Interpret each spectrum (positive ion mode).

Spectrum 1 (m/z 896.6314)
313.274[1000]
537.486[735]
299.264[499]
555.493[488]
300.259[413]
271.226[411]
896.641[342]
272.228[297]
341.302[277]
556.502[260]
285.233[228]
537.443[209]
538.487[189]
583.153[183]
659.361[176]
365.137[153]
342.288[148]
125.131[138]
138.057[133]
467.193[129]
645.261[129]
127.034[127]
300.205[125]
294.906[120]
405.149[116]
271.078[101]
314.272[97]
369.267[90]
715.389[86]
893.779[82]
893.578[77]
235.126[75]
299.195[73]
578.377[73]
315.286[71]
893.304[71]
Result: Level 4: C46H90NO15+. Retention time: 9.2 min.
Peaks:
125.131 C9H17+
271.226 C16H31O3+
313.274 C19H37O3+
315.286 C19H39O3+
341.302 C21H41O3+
365.137 C22H21O5+
537.486 C34H65O4+
538.487 C33H64NO4+
555.493 C34H67O5+

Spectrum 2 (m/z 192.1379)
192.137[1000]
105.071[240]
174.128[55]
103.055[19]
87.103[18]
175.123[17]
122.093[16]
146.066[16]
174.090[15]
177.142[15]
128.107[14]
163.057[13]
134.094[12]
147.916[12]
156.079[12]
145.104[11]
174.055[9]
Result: Likely formula C12H17NO ([M+H]+, ion C12H18NO+). Likely class: Benzene and substituted derivatives. Confidence 0.99. Retention time: 1.8 min.
Structure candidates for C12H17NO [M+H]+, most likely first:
N-Phenethylisobutyramide, CC(C)C(=O)NCCc1ccccc1: 0.16
schleiferon A, CC(=O)C(C)NCCc1ccccc1: 0.14
something else: 0.70
Peaks:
103.055 C8H7+ (loss of C4H11NO)
105.071 C8H9+ (loss of C4H9NO)
128.107 C7H14NO+ (loss of C5H4)
134.094 C9H12N+ (loss of C3H6O)
174.128 C12H16N+ (loss of H2O)
192.137 C12H18NO+ (precursor)

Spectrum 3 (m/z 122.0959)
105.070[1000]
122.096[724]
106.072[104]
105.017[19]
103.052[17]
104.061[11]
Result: Composition C8H12N+; not identified further. Likely class: Benzene and substituted derivatives. Confidence 1.00. Retention time: 0.8 min.
Peaks:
105.070 C8H9+ (loss of NH3)
122.096 C8H12N+ (precursor)

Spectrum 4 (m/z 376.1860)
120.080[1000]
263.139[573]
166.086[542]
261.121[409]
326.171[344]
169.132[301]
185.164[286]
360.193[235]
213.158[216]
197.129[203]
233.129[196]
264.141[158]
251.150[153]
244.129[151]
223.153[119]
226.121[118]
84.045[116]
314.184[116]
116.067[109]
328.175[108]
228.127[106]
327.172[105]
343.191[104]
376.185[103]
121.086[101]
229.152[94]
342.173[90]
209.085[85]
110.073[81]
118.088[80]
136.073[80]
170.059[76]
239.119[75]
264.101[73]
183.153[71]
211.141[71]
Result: Likely formula C19H25N3O5 ([M+H]+, ion C19H26N3O5+). Confidence 0.96. Retention time: 3.0 min.
Peaks:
84.045 C4H6NO+
120.080 C8H10N+
166.086 C9H12NO2+
169.132 C9H17N2O+
170.059 C11H8NO+
185.164 C10H21N2O+ (loss of C9H5NO4)
197.129 C10H17N2O2+ (loss of C9H9NO3)
213.158 C11H21N2O2+ (loss of C8H5NO3)
226.121 C15H16NO+ (loss of C4H10N2O4)
229.152 C11H21N2O3+ (loss of C8H5NO2)
233.129 C13H17N2O2+ (loss of C6H9NO3)
239.119 C15H15N2O+ (loss of C4H11NO4)
244.129 C10H18N3O4+ (loss of C9H8O)
261.121 C14H17N2O3+ (loss of C5H9NO2)
263.139 C14H19N2O3+ (loss of C5H7NO2)
314.184 C18H24N3O2+ (loss of CH2O3)
326.171 C15H24N3O5+ (loss of C4H2)
376.185 C19H26N3O5+ (precursor)

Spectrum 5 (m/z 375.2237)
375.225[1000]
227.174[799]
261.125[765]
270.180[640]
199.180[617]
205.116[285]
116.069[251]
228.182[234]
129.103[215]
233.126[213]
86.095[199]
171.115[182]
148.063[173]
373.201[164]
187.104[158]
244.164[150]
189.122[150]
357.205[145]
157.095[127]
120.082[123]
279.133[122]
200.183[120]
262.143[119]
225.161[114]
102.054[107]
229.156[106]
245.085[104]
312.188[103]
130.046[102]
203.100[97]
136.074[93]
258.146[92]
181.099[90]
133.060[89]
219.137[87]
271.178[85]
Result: Likely formula C16H30N4O6 ([M+H]+, ion C16H31N4O6+). Confidence 0.91. Retention time: 1.8 min.
Peaks:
86.095 C5H12N+
102.054 C4H8NO2+
120.082 C8H10N+
129.103 C6H13N2O+
133.060 C4H9N2O3+
171.115 C13H15+
189.122 C8H17N2O3+ (loss of C8H14N2O3)
199.180 C11H23N2O+ (loss of C5H8N2O5)
203.100 C8H15N2O4+ (loss of C8H16N2O2)
205.116 C8H17N2O4+ (loss of C8H14N2O2)
219.137 C14H19O2+ (loss of C2H12N4O4)
225.161 C12H21N2O2+ (loss of C4H10N2O4)
227.174 C12H23N2O2+ (loss of C4H8N2O4)
244.164 C11H22N3O3+ (loss of C5H9NO3)
245.085 C8H13N4O5+ (loss of C8H18O)
258.146 C11H20N3O4+ (loss of C5H11NO2)
261.125 C14H17N2O3+ (loss of C2H14N2O3)
262.143 C15H20NO3+ (loss of CH11N3O3)
270.180 C13H24N3O3+ (loss of C3H7NO3)
271.178 C12H23N4O3+ (loss of C4H8O3)
279.133 C14H19N2O4+ (loss of C2H12N2O2)
312.188 C15H26N3O4+ (loss of CH5NO2)
375.225 C16H31N4O6+ (precursor)

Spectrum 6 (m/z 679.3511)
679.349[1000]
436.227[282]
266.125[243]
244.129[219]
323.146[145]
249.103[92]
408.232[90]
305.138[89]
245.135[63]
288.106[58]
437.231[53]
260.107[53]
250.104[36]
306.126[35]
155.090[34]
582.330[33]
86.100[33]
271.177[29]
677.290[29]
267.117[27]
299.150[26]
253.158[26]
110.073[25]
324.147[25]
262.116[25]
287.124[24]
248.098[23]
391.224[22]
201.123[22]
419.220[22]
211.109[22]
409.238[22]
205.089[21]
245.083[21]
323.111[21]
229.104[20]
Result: Likely formula C29H46N10O9 ([M+H]+, ion C29H47N10O9+). Likely class: Polypeptides. Confidence 0.92. Retention time: 1.2 min.
Structure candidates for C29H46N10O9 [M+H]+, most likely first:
CC(C)CC(NC(=O)CNC(=O)C(CCC(N)=O)NC(=O)C(N)Cc1cnc[nH]1)C(=O)N1CCCC1C(=O)NC(CCC(N)=O)C(=O)O: 0.46
CCC(C)C(NC(=O)CNC(=O)C(CCC(N)=O)NC(=O)C(N)Cc1cnc[nH]1)C(=O)N1CCCC1C(=O)NC(CCC(N)=O)C(=O)O (in silico): 0.05
something else: 0.49
Peaks:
201.123 C9H17N2O3+
253.158 C18H21O+
679.349 C29H47N10O9+ (precursor)

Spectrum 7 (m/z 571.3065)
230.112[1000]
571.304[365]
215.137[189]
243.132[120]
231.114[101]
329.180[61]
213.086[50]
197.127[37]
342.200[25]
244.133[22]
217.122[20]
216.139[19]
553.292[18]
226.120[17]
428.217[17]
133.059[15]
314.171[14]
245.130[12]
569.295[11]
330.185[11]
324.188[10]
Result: Likely formula C25H42N6O9 ([M+H]+, ion C25H43N6O9+). Likely class: Polypeptides. Confidence 0.99. Retention time: 2.2 min.
Structure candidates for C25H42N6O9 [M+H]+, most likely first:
CCC(C)C(NC(=O)C(N)CCC(=O)O)C(=O)NC(C(=O)N1CCCC1C(=O)NC(CC(N)=O)C(=O)O)C(C)C: 0.49
something else: 0.51
Peaks:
230.112 C9H16N3O4+
571.304 C25H43N6O9+ (precursor)

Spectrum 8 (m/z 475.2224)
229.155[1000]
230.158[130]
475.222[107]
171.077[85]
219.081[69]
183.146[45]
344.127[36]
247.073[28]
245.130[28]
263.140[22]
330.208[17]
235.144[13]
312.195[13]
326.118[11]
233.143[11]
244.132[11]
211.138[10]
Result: Likely formula C20H34N4O7S ([M+H]+, ion C20H35N4O7S+). Confidence 0.97. Retention time: 2.6 min.
Structure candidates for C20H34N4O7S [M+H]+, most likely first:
CCC(C)C(NC(=O)C1CCCN1C(=O)C(CCSC)NC(=O)C(N)CC(=O)O)C(=O)O (in silico): 0.12
CSCCC(NC(=O)C(N)CC(=O)O)C(=O)N1CCCC1C(=O)NC(CC(C)C)C(=O)O (in silico): 0.04
something else: 0.84
Peaks:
171.077 C7H11N2O3+
229.155 C11H21N2O3+
475.222 C20H35N4O7S+ (precursor)

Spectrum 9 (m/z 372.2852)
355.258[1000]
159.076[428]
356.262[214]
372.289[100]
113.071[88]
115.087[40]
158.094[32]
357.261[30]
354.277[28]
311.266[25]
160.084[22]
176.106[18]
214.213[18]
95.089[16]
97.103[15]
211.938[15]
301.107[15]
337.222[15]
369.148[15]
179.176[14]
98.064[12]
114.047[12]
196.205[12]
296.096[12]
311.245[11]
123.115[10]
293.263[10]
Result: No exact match. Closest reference: a known compound, CCCCCCCC(C)NC(CCCNC(N)=O)C(=O)O ([M+H]+ 302.2438), shifted by +70.0419 (+C4H6O). (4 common, 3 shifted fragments) So [M+H]+ of C19H37N3O4. The link is tentative. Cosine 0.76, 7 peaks. Retention time: 5.1 min.
Peaks:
113.071 C5H9N2O+
115.087 C5H11N2O+
159.076 C6H11N2O3+
176.106 C11H14NO+ (loss of C8H24N2O3)
311.266 C18H35N2O2+ (loss of CH3NO2)
355.258 C19H35N2O4+ (loss of NH3)
372.289 C19H38N3O4+ (precursor)

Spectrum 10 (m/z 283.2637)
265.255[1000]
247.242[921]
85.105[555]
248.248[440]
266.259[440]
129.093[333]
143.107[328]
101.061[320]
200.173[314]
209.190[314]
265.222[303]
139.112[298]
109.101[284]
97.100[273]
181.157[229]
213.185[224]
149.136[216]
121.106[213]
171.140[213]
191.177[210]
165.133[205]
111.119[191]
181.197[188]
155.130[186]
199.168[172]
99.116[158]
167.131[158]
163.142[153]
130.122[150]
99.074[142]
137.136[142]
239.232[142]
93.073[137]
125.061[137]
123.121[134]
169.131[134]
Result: Composition C18H35O2+; not identified further. Likely class: Lactones. Confidence 0.98. Retention time: 6.4 min.
Structure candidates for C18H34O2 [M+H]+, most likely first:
5-tetradecyloxolan-2-one, CCCCCCCCCCCCCCC1CCC(=O)O1: 0.47
6-tridecyloxan-2-one, CCCCCCCCCCCCCC1CCCC(=O)O1: 0.05
8-undecyloxocan-2-one, CCCCCCCCCCCC1CCCCCC(=O)O1: 0.05
something else: 0.43
Peaks:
97.100 C7H13+ (loss of C11H22O2)
99.116 C7H15+ (loss of C11H20O2)
101.061 C5H9O2+ (loss of C13H26)
109.101 C8H13+ (loss of C10H22O2)
139.112 C9H15O+ (loss of C9H20O)
143.107 C8H15O2+ (loss of C10H20)
181.157 C12H21O+ (loss of C6H14O)
181.197 C13H25+ (loss of C5H10O2)
199.168 C12H23O2+ (loss of C6H12)
209.190 C14H25O+ (loss of C4H10O)
213.185 C13H25O2+ (loss of C5H10)
247.242 C18H31+ (loss of 2 H2O)
265.255 C18H33O+ (loss of H2O)

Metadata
Species: Staphylococcus epidermidis
Mass spectrometer: maXis
Preparation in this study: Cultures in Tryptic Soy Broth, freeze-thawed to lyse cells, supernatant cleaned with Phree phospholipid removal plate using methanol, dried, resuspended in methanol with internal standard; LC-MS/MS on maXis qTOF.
Run details: extract: methanol; setting: healthy human skin isolate; medium: Tryptic Soy Broth; material: bacterial culture supernatant extract
Data set: Staphylococcus healthy skin isolates
